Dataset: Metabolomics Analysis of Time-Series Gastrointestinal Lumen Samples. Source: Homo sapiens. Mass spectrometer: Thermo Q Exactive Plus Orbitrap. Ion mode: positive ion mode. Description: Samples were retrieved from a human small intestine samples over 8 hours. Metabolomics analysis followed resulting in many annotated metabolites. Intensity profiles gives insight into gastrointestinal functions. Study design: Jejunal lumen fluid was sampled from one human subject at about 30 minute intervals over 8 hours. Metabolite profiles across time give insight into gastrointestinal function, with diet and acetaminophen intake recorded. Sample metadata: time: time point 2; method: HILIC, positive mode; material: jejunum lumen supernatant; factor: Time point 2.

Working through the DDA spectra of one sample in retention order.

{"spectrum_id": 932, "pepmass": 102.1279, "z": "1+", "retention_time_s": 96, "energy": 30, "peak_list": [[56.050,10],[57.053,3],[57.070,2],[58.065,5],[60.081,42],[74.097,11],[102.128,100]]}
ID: Ion formula C6H16N+; adduct and structure open. Likely class: Organonitrogen compounds.
Annotated peaks: 57.070 C4H9+ loss of C2H7N | 58.065 C3H8N+ loss of C3H8 | 60.081 C3H10N+ loss of C3H6 | 74.097 C4H12N+ loss of C2H4 | 102.128 C6H16N+ precursor

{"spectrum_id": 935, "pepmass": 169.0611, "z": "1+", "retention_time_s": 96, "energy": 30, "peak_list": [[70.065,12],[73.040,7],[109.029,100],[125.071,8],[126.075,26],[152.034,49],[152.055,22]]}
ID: Ion formula C7H9N2O3+; adduct and structure open.
Annotated peaks: 70.065 C4H8N+ loss of C3HNO3 | 73.040 C2H5N2O+ loss of C5H4O2 | 109.029 C6H5O2+ loss of CH4N2O | 125.071 C6H9N2O+ loss of CO2 | 152.034 C7H6NO3+ loss of NH3

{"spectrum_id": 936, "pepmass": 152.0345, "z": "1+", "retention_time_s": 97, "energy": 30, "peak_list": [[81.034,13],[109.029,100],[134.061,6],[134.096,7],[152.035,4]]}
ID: Ion formula C7H6NO3+; adduct and structure open. May be an in-source fragment.
Annotated peaks: 81.034 C5H5O+ loss of C2HNO2 | 109.029 C6H5O2+ loss of HNCO | 152.035 C7H6NO3+ precursor

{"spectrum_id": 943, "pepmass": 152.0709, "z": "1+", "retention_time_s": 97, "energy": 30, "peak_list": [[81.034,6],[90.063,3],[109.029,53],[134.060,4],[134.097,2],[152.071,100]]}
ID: Ion formula C8H10NO2+; adduct and structure open.
Annotated peaks: 81.034 C5H5O+ loss of C3H5NO | 109.029 C6H5O2+ loss of C2H5N | 134.060 C8H8NO+ loss of H2O | 152.071 C8H10NO2+ precursor
Chance of each structure: Cc1occc1C(=O)OCCN as [M+H-H2O]+ (in silico) 7% | 2-methyl-2,3-dihydro-1,3-benzoxazol-5-ol, CC1Nc2cc(O)ccc2O1 as [M+H]+ 5% | 3,4-dihydro-2H-1,4-benzoxazin-6-ol, Oc1ccc2c(c1)NCCO2 as [M+H]+ 3% | none of these 85%

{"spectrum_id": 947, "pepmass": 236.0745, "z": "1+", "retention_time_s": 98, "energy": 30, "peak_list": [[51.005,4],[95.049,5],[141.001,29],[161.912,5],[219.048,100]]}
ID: [M+NH4]+ of C12H10O2S: Diphenylsulfone, O=S(=O)(c1ccccc1)c1ccccc1. Likely class: Benzene and substituted derivatives.
Annotated peaks: 95.049 C6H7O+ loss of C6H7NOS | 141.001 C6H5O2S+ (*S(=O)(=O)c1ccccc1) | 219.048 C12H11O2S+ loss of NH3
Chance of each structure for C12H10O2S [M+NH4]+: Diphenylsulfone, O=S(=O)(c1ccccc1)c1ccccc1 95% | none of these 5%
